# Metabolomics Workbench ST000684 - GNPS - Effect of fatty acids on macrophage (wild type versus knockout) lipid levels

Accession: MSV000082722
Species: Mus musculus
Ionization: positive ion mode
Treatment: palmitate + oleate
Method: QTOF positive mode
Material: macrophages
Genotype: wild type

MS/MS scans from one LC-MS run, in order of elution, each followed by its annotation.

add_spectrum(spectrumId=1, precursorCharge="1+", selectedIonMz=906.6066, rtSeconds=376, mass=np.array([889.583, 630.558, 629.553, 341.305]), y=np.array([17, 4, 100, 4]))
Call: The ion is C47H89NO13P+. Estimated probability 1.00.
Peaks:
889.583 C47H86O13P+ (loss of NH3)

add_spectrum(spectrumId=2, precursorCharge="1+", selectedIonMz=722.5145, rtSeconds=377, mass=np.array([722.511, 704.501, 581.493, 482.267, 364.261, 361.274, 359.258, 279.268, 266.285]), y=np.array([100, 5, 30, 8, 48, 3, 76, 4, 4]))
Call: Likely formula C41H72NO7P ([M+H]+, ion C41H73NO7P+). Estimated probability 0.99.
Peaks:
266.285 C18H36N+
279.268 C19H35O+
359.258 C23H35O3+
361.274 C23H37O3+
482.267 C25H41NO6P+
581.493 C39H65O3+
704.501 C41H71NO6P+ (loss of H2O)
722.511 C41H73NO7P+ precursor

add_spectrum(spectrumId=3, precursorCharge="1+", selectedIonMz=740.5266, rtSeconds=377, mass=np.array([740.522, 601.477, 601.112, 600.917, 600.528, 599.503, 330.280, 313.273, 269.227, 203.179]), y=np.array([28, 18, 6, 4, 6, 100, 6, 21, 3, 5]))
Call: Fragments are those of a phosphatidylethanolamine. Mass fits PE 36:4, C41H74NO8P, as [M+H]+.
Peaks:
203.179 C15H23+
313.273 C19H37O3+
330.280 C22H36NO+
599.503 C39H67O4+
601.477 C38H66O3P+
740.522 C41H75NO8P+ precursor

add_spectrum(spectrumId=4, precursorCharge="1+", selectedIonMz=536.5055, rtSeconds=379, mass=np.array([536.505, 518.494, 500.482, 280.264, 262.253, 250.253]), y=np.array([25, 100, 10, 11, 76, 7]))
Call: Likely formula C34H65NO3 ([M+H]+, ion C34H66NO3+). Class: Sphingolipids. Estimated probability 1.00.
Peaks:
250.253 C17H32N+
262.253 C18H32N+
280.264 C18H34NO+
500.482 C34H62NO+ (loss of 2 H2O)
518.494 C34H64NO2+ (loss of H2O)
536.505 C34H66NO3+ precursor

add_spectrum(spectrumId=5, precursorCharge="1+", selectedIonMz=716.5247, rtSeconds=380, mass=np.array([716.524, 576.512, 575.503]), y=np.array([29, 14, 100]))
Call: phosphatidylethanolamine; PE 34:2; C39H74NO8P; [M+H]+.
Peaks:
575.503 C37H67O4+
576.512 C33H71NO4P+
716.524 C39H75NO8P+ precursor

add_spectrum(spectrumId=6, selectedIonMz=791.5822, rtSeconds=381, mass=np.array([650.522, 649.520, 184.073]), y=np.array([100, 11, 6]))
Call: Unassigned.

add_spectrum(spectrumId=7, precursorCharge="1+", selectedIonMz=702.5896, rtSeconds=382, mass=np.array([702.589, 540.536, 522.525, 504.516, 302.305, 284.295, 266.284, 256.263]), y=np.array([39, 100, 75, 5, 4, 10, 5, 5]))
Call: [M+H]+ of C40H79NO8. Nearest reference: HexCer 34:0;O2; the fit is partial. Only the total of carbons and double bonds is known.
Peaks:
256.263 C16H34NO+
266.284 C18H36N+
284.295 C18H38NO+
504.516 C34H66NO+
522.525 C34H68NO2+
540.536 C34H70NO3+
702.589 C40H80NO8+ precursor

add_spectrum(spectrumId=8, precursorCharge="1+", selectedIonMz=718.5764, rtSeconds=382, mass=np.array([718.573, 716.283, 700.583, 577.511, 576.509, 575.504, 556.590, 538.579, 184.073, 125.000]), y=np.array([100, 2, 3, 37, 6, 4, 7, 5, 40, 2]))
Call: Lipid: PC O-32:1 (C40H80NO7P, [M+H]+). Only the total of carbons and double bonds is known.
Peaks:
125.000 C2H6O4P+
184.073 C5H15NO4P+
575.504 C37H67O4+
576.509 C33H71NO4P+
718.573 C40H81NO7P+ precursor

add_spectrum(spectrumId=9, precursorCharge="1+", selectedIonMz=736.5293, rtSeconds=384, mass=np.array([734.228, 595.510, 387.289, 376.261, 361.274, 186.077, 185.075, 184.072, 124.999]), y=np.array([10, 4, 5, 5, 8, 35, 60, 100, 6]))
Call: ether phosphatidylcholine; PC O-34:6; C42H74NO7P; [M+H]+. Only the total of carbons and double bonds is known.
Peaks:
124.999 C2H6O4P+
184.072 C5H15NO4P+
186.077 C8H12NO4+
361.274 C23H37O3+
387.289 C25H39O3+
595.510 C40H67O3+

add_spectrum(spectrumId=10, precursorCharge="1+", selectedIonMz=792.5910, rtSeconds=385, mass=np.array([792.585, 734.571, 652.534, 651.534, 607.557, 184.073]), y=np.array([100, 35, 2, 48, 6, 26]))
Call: Lipid: PC O-38:6 (C46H82NO7P, [M+H]+). Only the total of carbons and double bonds is known.
Peaks:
184.073 C5H15NO4P+
792.585 C46H83NO7P+ precursor

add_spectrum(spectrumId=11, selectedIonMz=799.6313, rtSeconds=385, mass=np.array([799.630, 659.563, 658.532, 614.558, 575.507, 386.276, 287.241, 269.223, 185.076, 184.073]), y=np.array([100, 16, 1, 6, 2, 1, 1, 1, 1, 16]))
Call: No annotation.

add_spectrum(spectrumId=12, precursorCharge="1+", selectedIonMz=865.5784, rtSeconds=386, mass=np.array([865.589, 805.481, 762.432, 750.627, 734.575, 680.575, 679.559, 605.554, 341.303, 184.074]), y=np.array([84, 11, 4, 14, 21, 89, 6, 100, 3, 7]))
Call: Likely formula C45H85O13P ([M+H]+, ion C45H86O13P+). Class: Glycerophospholipids. Estimated probability 0.90.
Peaks:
605.554 C39H73O4+
679.559 C38H80O7P+
865.589 C45H86O13P+ precursor
